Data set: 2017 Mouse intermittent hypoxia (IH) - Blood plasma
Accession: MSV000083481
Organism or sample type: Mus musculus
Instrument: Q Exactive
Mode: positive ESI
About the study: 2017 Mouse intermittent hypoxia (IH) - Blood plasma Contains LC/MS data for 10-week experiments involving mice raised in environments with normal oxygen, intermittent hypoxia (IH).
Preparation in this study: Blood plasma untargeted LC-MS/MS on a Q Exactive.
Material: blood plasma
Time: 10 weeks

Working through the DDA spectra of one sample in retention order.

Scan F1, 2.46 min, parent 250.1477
ms2 = [(55.055,5,"C4H7+"),(59.050,2),(64.016,2),(67.055,1),(69.070,100,"C5H9+"),(70.074,5),(80.948,11),(81.070,1),(83.086,1),(84.960,3),(86.990,2),(95.086,2),(102.092,1),(105.001,4,"C3H5O2S+"),(111.117,29,"C8H15+"),(112.120,3),(122.027,4),(129.128,12,"C8H17O+"),(136.062,1),(143.998,1),(233.121,11,"C11H21O3S+ (NH3 lost)"),(234.125,2)]
Result: Ion formula C11H24NO3S+; adduct and structure open. Likely class: Carboxylic acids and derivatives.

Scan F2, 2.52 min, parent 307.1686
ms2 = [(55.055,2),(69.070,48,"C5H9+"),(70.074,1),(76.022,2),(80.948,1),(86.990,2),(88.040,2),(90.977,1),(105.992,1),(111.117,7,"C8H15+"),(116.017,37,"C4H6NOS+"),(123.096,1),(130.050,2),(144.012,30,"C5H6NO2S+"),(162.022,100,"C5H8NO3S+"),(163.026,5),(164.019,2),(179.049,1),(187.116,5,"C10H19OS+"),(220.907,3),(290.142,11,"C13H24NO4S+ (NH3 lost)"),(291.146,2)]
Result: Best ion formula, uncertain: C13H27N2O4S+.

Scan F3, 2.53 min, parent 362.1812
ms2 = [(57.070,6,"C4H9+"),(64.978,4),(80.948,9),(81.070,29,"C6H9+"),(84.081,4),(85.029,4),(90.977,15),(95.049,20,"C6H7O+"),(95.086,23,"C7H11+"),(97.065,5,"C6H9O+"),(102.092,19),(105.070,6,"C8H9+"),(107.086,38,"C8H11+"),(109.065,36,"C7H9O+"),(109.102,62,"C8H13+"),(112.100,6),(113.024,5,"C5H5O3+"),(123.117,68,"C9H15+"),(124.121,5),(133.102,22,"C10H13+"),(135.134,3),(140.107,14),(141.019,35,"C6H5O4+"),(151.112,100,"C10H15O+"),(152.116,16),(169.123,26,"C10H17O2+"),(193.139,6),(202.109,6,"C9H16NO4+"),(253.227,5),(285.002,4),(308.728,5),(314.743,4),(339.218,4),(341.942,4),(346.010,4)]
Result: Likely formula C16H24O8 ([M+NH4]+, ion C16H28NO8+).

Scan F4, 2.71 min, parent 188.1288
ms2 = [(55.055,2),(56.050,2),(57.070,2),(58.066,3),(67.055,4,"C5H7+"),(69.070,3),(72.081,3),(76.040,61,"C2H6NO2+"),(83.086,2),(84.960,3),(85.101,8,"C6H13+"),(86.060,4,"C4H8NO+"),(88.022,4),(88.953,6),(95.086,100,"C7H11+ (C2H7NO3 lost)"),(96.089,9),(100.076,2),(100.112,17,"C6H14N+ (C3H4O3 lost)"),(102.055,13,"C4H8NO2+ (C5H10O lost)"),(113.096,7,"C7H13O+ (C2H5NO2 lost)"),(130.050,3),(142.123,4),(143.082,2),(144.066,2),(146.060,2),(146.118,3),(166.030,3),(166.988,3),(188.129,2,"precursor")]
Result: Likely formula C9H17NO3 ([M+H]+, ion C9H18NO3+). Likely class: Carboxylic acids and derivatives.

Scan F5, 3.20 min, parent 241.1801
ms2 = [(67.055,3,"C5H7+"),(69.070,4),(71.049,29,"C4H7O+"),(81.070,10,"C6H9+"),(93.070,6,"C7H9+"),(95.086,12,"C7H11+"),(97.065,3,"C6H9O+"),(99.081,7,"C6H11O+"),(107.086,20,"C8H11+"),(109.101,13,"C8H13+"),(119.086,5,"C9H11+"),(121.102,6,"C9H13+"),(123.117,2,"C9H15+"),(125.097,21,"C8H13O+"),(127.076,5),(133.102,8),(135.117,15,"C10H15+"),(137.097,23),(138.100,3),(145.102,5,"C11H13+ (C3H12O3 lost)"),(147.117,4,"C11H15+ (C3H10O3 lost)"),(149.096,4),(149.133,4,"C11H17+ (C3H8O3 lost)"),(159.969,4),(161.133,3,"C12H17+ (C2H8O3 lost)"),(163.112,8,"C11H15O+ (C3H10O2 lost)"),(163.148,2,"C12H19+ (C2H6O3 lost)"),(177.164,7,"C13H21+ (CH2O2 + H2O lost)"),(177.980,3),(187.149,10,"C14H19+ (3 H2O lost)"),(195.175,4,"C13H23O+ (CH2O2 lost)"),(205.159,38,"C14H21O+ (2 H2O lost)"),(206.163,8),(223.170,100,"C14H23O2+ (H2O lost)"),(224.173,17),(241.180,6,"precursor")]
Result: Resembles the [M+H]+ spectrum of FA 18:2;O (m/z 297.2424); the precursor differs by -C4H8. Likely C14H24O3, observed as [M+H]+. Treat the relationship as a lead only.

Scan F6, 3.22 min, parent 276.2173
ms2 = [(55.055,4,"C4H7+"),(69.070,5,"C5H9+"),(71.050,10,"C4H7O+"),(79.055,3),(81.070,6,"C6H9+"),(83.086,9,"C6H11+"),(84.081,5),(90.977,4),(91.054,18,"C7H7+"),(93.070,3),(95.085,4,"C7H11+"),(97.101,4,"C7H13+"),(105.070,13,"C8H9+"),(107.086,6,"C8H11+"),(109.102,4),(113.964,5),(117.070,13,"C9H9+"),(119.086,4,"C9H11+"),(121.102,4),(125.097,14,"C8H13O+"),(135.117,6,"C10H15+"),(137.097,5,"C9H13O+"),(149.133,5,"C11H17+"),(163.112,5,"C11H15O+"),(170.958,4),(177.164,3),(187.149,3),(191.086,13),(193.932,4),(205.159,29,"C14H21O+ (H9NO3 lost)"),(218.109,3),(223.169,100,"C14H23O2+ (2 H2O + NH3 lost)"),(224.173,20),(233.133,24),(236.127,4),(241.180,14,"C14H25O3+ (H2O + NH3 lost)")]
Result: Likely formula C14H26O4 ([M+NH4]+, ion C14H30NO4+).

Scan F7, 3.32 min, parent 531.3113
ms2 = [(81.070,2),(85.065,3),(86.097,6,"C5H12N+"),(95.086,3),(108.012,2),(121.102,2),(126.022,100,"C2H8NO3S+"),(135.117,2),(145.102,2),(147.117,3),(157.101,2),(159.117,6,"C12H15+"),(161.133,4),(173.133,2),(175.112,3),(177.128,2),(199.149,3),(208.064,4,"C7H14NO4S+"),(213.164,2),(307.242,2),(317.227,3),(319.242,3),(335.237,10),(336.241,3),(337.253,5),(353.248,8),(354.251,2),(355.264,3),(371.258,5,"C24H35O3+"),(460.252,5,"C26H38NO4S+ (H9NO3 lost)"),(462.268,7),(478.263,8,"C26H40NO5S+ (2 H2O + NH3 lost)"),(479.266,3),(480.279,8),(496.273,12,"C26H42NO6S+ (H2O + NH3 lost)"),(497.276,4)]
Result: Best ion formula, uncertain: C26H47N2O7S+. Likely class: Steroids and steroid derivatives.
Ranked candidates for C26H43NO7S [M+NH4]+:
  CC(CCC(=O)NCCS(=O)(=O)O)C1CCC2C3C(=O)C(O)C4CC(O)CCC4(C)C3CCC12C (in silico): 14%
  not listed: 86%

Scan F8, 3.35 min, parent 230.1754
ms2 = [(67.055,5,"C5H7+"),(69.070,4,"C5H9+"),(72.081,13,"C4H10N+"),(81.070,11,"C6H9+"),(83.086,18,"C6H11+"),(85.029,4),(86.097,3),(88.953,6),(93.070,11,"C7H9+"),(95.086,10,"C7H11+"),(97.065,4,"C6H9O+"),(107.086,4,"C8H11+"),(109.102,4,"C8H13+"),(119.957,4),(121.102,21,"C9H13+"),(128.144,4),(137.097,18,"C9H13O+ (C3H11NO2 lost)"),(149.133,32,"C11H17+ (CH7NO3 lost)"),(157.062,5),(159.117,6,"C12H15+ (H9NO3 lost)"),(162.008,4),(165.963,4),(166.001,3),(166.159,22,"C11H20N+ (CH2O2 + H2O lost)"),(167.143,5,"C11H19O+ (CH5NO2 lost)"),(167.951,6),(174.128,4),(177.128,18,"C12H17O+ (2 H2O + NH3 lost)"),(178.131,4),(195.139,43,"C12H19O2+ (H2O + NH3 lost)"),(196.142,6),(204.103,16),(212.165,100,"C12H22NO2+ (H2O lost)"),(213.113,3),(213.149,6,"C12H21O3+ (NH3 lost)"),(213.169,12)]
Result: Ion formula C12H24NO3+; adduct and structure open.

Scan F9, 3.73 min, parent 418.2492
ms2 = [(84.081,3),(90.977,2),(91.054,13,"C7H7+"),(104.107,4,"C5H14NO+"),(105.070,9,"C8H9+"),(117.070,8,"C9H9+"),(143.082,2),(155.086,2),(191.086,4,"C15H11+"),(233.133,19,"C18H17+"),(234.136,4),(278.191,100,"C20H24N+"),(279.194,23),(280.198,2)]
Result: Likely formula C26H31N3O2 ([M+H]+, ion C26H32N3O2+).

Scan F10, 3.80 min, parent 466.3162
ms2 = [(76.040,41,"C2H6NO2+"),(81.070,6,"C6H9+"),(95.086,8,"C7H11+"),(107.086,11,"C8H11+"),(119.086,8,"C9H11+"),(133.102,10,"C10H13+"),(135.117,5,"C10H15+"),(145.101,8,"C11H13+"),(147.117,8,"C11H15+"),(157.101,6,"C12H13+"),(158.081,19,"C7H12NO3+ (*C(C)CCC(=O)NCC(=O)O)"),(159.117,13,"C12H15+"),(161.133,6,"C12H17+"),(171.117,6,"C13H15+"),(185.133,8,"C14H17+"),(197.133,5,"C15H17+"),(199.149,16,"C15H19+"),(209.133,24,"C16H17+"),(211.149,10,"C16H19+"),(213.165,16,"C16H21+"),(215.180,5),(225.164,8,"C17H21+"),(227.143,22,"C16H19O+"),(227.180,12,"C17H23+"),(228.146,6),(229.159,6),(237.164,7,"C18H21+"),(241.195,6,"C18H25+"),(319.242,36,"C24H31+"),(320.246,13),(337.253,68,"C24H33O+"),(338.256,19),(412.285,100,"C26H38NO3+ (3 H2O lost)"),(413.288,32),(430.296,22,"C26H40NO4+ (2 H2O lost)"),(431.299,7)]
Result: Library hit: glycocholic acid; C26H43NO6; [M+H]+; C1(O)CC2CC(O)CCC2(C)C2CC(O)C3(C)C(C(C)CCC(=O)NCC(=O)O)CCC3C12.

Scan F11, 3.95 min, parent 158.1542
ms2 = [(55.935,1),(56.050,1),(57.034,1),(57.070,10,"C4H9+"),(58.066,1),(70.065,1),(72.045,2,"C3H6NO+ (C6H14 lost)"),(72.081,4,"C4H10N+ (C5H10O lost)"),(74.060,1),(85.076,2),(90.977,4),(95.086,1),(102.055,3),(102.092,42,"C5H12NO+ (C4H8 lost)"),(103.095,2),(112.076,1),(113.024,1),(113.071,1),(113.964,1),(114.055,1),(114.092,1),(116.071,1),(116.107,1),(117.960,2),(118.065,1),(118.087,1),(125.003,1),(131.082,8),(141.019,8),(141.066,1),(158.154,100,"precursor")]
Result: Likely formula C9H19NO ([M+H]+, ion C9H20NO+).

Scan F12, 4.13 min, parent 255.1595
ms2 = [(57.070,10,"C4H9+"),(59.050,1),(69.070,5,"C5H9+"),(71.086,2),(81.070,2),(83.086,5,"C6H11+"),(93.070,2),(95.086,8,"C7H11+"),(97.101,4),(109.102,17,"C8H13+"),(110.105,1),(111.081,1),(121.102,1),(123.081,1),(123.117,1),(125.096,2),(132.903,2),(135.081,2),(135.117,2),(137.097,5,"C9H13O+"),(139.076,12,"C8H11O2+"),(139.112,1),(140.069,1),(149.133,12,"C11H17+"),(151.112,3),(151.149,9,"C11H19+"),(167.143,5,"C11H19O+ (C3H4O3 lost)"),(175.149,2),(191.144,4,"C13H19O+ (CH2O2 + H2O lost)"),(193.160,6,"C13H21O+ (CH2O3 lost)"),(195.139,100,"C12H19O2+ (C2H4O2 lost)"),(196.142,18),(219.139,1),(221.002,3),(237.150,2),(255.159,9,"precursor")]
Result: Ion formula C14H23O4+; adduct and structure open.

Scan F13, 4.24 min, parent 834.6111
ms2 = [(81.070,1),(95.086,1),(105.070,1),(107.086,1),(119.086,1),(121.102,1),(133.102,1),(145.102,2),(147.117,2),(159.117,3),(161.133,2),(184.074,3),(199.149,2),(209.133,2),(213.164,4,"C16H21+"),(215.180,1),(227.143,2),(227.180,2),(241.196,2),(245.154,4,"C16H21O2+"),(247.170,1),(259.170,2),(261.185,1),(319.242,4),(337.253,6,"C24H33O+"),(338.256,1),(355.264,100,"C24H35O2+"),(356.267,25),(357.270,2),(373.274,63,"C24H37O3+"),(374.278,15),(375.280,1),(391.285,3),(392.289,1),(426.322,12,"C24H44NO5+"),(427.325,3)]
Result: Ion formula C48H84NO10+; adduct and structure open.

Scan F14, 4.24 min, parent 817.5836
ms2 = [(81.070,2),(86.097,1),(93.070,1),(95.086,2),(101.060,2),(105.070,2),(107.086,3),(119.086,2),(121.102,2),(131.086,2),(133.102,2),(145.102,3),(147.117,3),(159.117,5,"C12H15+"),(161.133,2),(184.074,5),(185.133,2),(199.149,3),(209.133,3),(213.164,6,"C16H21+"),(227.143,3),(227.180,3),(241.196,3),(245.154,5,"C16H21O2+"),(247.170,2),(259.170,2),(261.185,2),(273.185,2),(319.243,4,"C24H31+"),(337.253,7,"C24H33O+"),(338.256,2),(355.264,100,"C24H35O2+"),(356.267,26),(357.271,2),(373.274,42,"C24H37O3+"),(374.278,10)]
Result: Ion formula C48H81O10+; adduct and structure open. Likely class: Steroids and steroid derivatives.
Ranked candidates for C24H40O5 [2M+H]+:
  cholic acid, CC(CCC(=O)O)C1CCC2C3C(O)CC4CC(O)CCC4(C)C3CC(O)C12C: 30%
  not listed: 70%

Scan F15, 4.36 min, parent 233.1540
ms2 = [(55.055,6,"C4H7+"),(56.050,2),(81.070,5,"C6H9+"),(83.086,30,"C6H11+"),(84.089,2),(91.054,4),(93.070,17,"C7H9+"),(95.086,7,"C7H11+"),(97.065,6,"C6H9O+"),(102.055,11),(105.070,7,"C8H9+"),(107.086,3),(109.102,2),(111.081,4,"C7H11O+"),(119.086,3),(121.065,100,"C8H9O+"),(122.069,9),(123.081,4,"C8H11O+"),(132.066,3),(135.081,10,"C9H11O+ (C6H10O lost)"),(152.947,8),(159.081,4),(159.117,3),(160.061,5),(168.947,4),(170.944,2),(170.958,12),(170.984,4),(173.097,4,"C12H13O+ (C3H8O lost)"),(187.149,2),(189.088,2),(211.941,5),(215.144,29,"C15H19O+ (H2O lost)"),(216.124,1),(216.147,5),(233.154,27,"precursor")]
Result: Ion formula C15H21O2+; adduct and structure open.

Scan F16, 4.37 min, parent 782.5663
ms2 = [(60.081,2),(72.081,1),(86.097,17,"C5H12N+"),(104.107,1),(125.000,4),(146.982,11,"C2H5NaO4P+"),(184.074,100),(185.077,3)]
Result: Ion formula C42H82NNaO8P+; adduct and structure open.

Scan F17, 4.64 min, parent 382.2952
ms2 = [(55.055,5,"C4H7+"),(60.081,24,"C3H10N+"),(67.055,3,"C5H7+"),(69.070,61,"C5H9+"),(70.074,4),(81.070,8,"C6H9+"),(83.086,8,"C6H11+"),(85.029,100,"C4H5O2+"),(86.032,4),(93.070,2),(95.086,6,"C7H11+"),(97.101,7,"C7H13+"),(103.039,2),(105.070,2,"C8H9+"),(107.086,3),(109.102,21,"C8H13+"),(111.117,4,"C8H15+"),(112.100,1),(119.086,2,"C9H11+"),(121.102,3,"C9H13+"),(123.117,18,"C9H15+"),(124.121,2),(133.102,2),(135.117,2),(139.112,4),(144.102,5,"C7H14NO2+"),(147.117,4,"C11H15+"),(151.112,2),(153.128,5),(165.128,1),(171.066,3),(203.180,5,"C15H23+"),(241.144,3),(255.159,4),(302.020,1),(382.296,79,"precursor")]
Result: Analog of CAR 18:2; mass difference -42.0470, -C3H6. Likely C22H39NO4, observed as [M+H]+. Probably C3H6 fewer (shorter chain); the site is not known. The formula is firmer than the structure.

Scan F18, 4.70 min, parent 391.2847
ms2 = [(57.070,7),(71.086,14),(81.070,12,"C6H9+"),(85.029,5),(93.070,7,"C7H9+"),(95.086,14,"C7H11+"),(105.070,6,"C8H9+"),(107.086,14,"C8H11+"),(109.102,7,"C8H13+"),(119.086,4,"C9H11+"),(120.012,13),(121.102,8,"C9H13+"),(131.086,6,"C10H11+"),(145.102,47,"C11H13+"),(146.105,6),(147.117,18,"C11H15+"),(149.024,77),(149.133,20,"C11H17+"),(159.117,13,"C12H15+"),(161.133,4,"C12H17+"),(163.149,4,"C12H19+"),(167.034,7),(184.074,5),(187.149,4,"C14H19+"),(199.149,8,"C15H19+"),(201.165,6,"C15H21+"),(213.164,5,"C16H21+"),(215.180,6,"C16H23+"),(227.180,6,"C17H23+"),(309.258,100,"C23H33+ (CH6O4 lost)"),(310.262,30),(337.254,28,"C24H33O+ (3 H2O lost)"),(338.256,5),(355.264,67,"C24H35O2+ (2 H2O lost)"),(356.267,14),(373.274,36,"C24H37O3+ (H2O lost)")]
Result: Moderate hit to 12-Ketolithocholic acid, CC(CCC(=O)O)C1CCC2C3CCC4CC(O)CCC4(C)C3CC(=O)C12C; C24H38O4 as [M+H]+. The formula is firmer than the structure.
